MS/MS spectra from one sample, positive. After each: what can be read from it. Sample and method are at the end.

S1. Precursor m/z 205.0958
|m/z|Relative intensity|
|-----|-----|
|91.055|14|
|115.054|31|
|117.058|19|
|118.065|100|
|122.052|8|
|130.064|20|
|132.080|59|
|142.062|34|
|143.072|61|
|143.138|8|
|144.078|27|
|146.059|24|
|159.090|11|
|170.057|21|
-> Level 3: C11H12N2O2 | [M+H]+ | Tryptophan or isomer | NC(Cc1c[nH]c2ccccc12)C(=O)O. It comes off at 86 s.
Assigned peaks: m/z 91.055 C7H7+ | m/z 115.054 C9H7+ loss of C2H6N2O2 | m/z 117.058 C8H7N+• | m/z 118.065 C8H8N+ loss of C3H5NO2 | m/z 130.064 C9H8N+ loss of C2H5NO2 | m/z 132.080 C9H10N+ loss of C2H3NO2 | m/z 143.072 C10H9N+• | m/z 146.059 C9H8NO+ loss of C2H5NO

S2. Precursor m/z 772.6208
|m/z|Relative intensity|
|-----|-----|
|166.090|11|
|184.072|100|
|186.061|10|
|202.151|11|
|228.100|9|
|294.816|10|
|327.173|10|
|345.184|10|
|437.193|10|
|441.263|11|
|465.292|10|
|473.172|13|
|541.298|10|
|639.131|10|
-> Lipid: PC O-36:2 (C44H86NO7P, [M+H]+). It comes off at 287 s.
Assigned peaks: m/z 228.100 C14H14NO2+

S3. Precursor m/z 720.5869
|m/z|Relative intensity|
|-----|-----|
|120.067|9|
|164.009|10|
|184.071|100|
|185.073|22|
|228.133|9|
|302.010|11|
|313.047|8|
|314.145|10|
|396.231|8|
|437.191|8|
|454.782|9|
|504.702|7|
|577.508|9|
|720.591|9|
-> Lipid: PC O-32:0 (C40H82NO7P, [M+H]+). It comes off at 287 s.
Assigned peaks: m/z 228.133 C8H23NO4P+ | m/z 720.591 precursor

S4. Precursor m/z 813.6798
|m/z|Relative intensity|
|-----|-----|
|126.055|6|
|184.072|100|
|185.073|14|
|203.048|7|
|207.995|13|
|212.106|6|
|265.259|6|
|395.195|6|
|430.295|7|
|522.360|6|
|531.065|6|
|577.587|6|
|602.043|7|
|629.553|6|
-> [M+H]+ of SM 42:2;O2, C47H93N2O6P (rule-based lipid annotation). Only the total of carbons and double bonds is known. It comes off at 305 s.
Assigned peaks: m/z 126.055 C6H8NO2+ | m/z 212.106 C14H14NO+ | m/z 577.587 C39H77O2+

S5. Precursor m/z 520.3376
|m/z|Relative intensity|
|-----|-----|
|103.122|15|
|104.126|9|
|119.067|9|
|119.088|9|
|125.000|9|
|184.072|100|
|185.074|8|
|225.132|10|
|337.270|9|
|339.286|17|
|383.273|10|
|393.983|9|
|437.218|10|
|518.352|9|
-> lysophosphatidylcholine; LPC 18:2; C26H50NO7P; [M+H]+. The chain is known only by its carbons and double bonds. It comes off at 319 s.
Assigned peaks: m/z 125.000 C2H6O4P+ | m/z 339.286 C21H39O3+

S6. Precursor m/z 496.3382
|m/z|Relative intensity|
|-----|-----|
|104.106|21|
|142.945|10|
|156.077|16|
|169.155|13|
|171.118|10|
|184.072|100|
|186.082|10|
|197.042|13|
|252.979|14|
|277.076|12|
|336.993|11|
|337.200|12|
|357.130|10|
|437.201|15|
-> [M+H]+ of LPC 16:0, C24H50NO7P (rule-based lipid annotation). The spectrum gives chain length, not branching or attachment site. It comes off at 350 s.
Assigned peaks: m/z 104.106 C5H14NO+ | m/z 156.077 C4H15NO3P+

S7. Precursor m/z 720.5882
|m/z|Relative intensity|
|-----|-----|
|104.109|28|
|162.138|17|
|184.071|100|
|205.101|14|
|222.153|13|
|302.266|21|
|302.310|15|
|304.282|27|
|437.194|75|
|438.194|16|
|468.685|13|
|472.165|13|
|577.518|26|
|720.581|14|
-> Lipid: PC O-32:0 (C40H82NO7P, [M+H]+). It comes off at 350 s.
Assigned peaks: m/z 205.101 C16H13+ | m/z 304.282 C17H38NO3+ | m/z 577.518 C37H69O4+ | m/z 720.581 precursor

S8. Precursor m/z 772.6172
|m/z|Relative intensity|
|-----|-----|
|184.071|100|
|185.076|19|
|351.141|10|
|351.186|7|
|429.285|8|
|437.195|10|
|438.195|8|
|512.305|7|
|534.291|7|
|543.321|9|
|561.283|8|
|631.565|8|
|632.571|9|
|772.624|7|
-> ether phosphatidylcholine; PC O-36:2; C44H86NO7P; [M+H]+. Sum composition; the individual chains are not resolved. It comes off at 368 s.
Assigned peaks: m/z 631.565 C41H75O4+ | m/z 632.571 C37H79NO4P+ | m/z 772.624 precursor

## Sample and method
Organism: Homo sapiens
Acquired on: maXis
Run details: dose: pH 6.5; treatment: culture in medium at set pH; material: cystic fibrosis sputum; clinical group: cystic fibrosis
Study: WinCF pH Experiment Dec 2015
Keywords: Cystic Fibrosis
Accession: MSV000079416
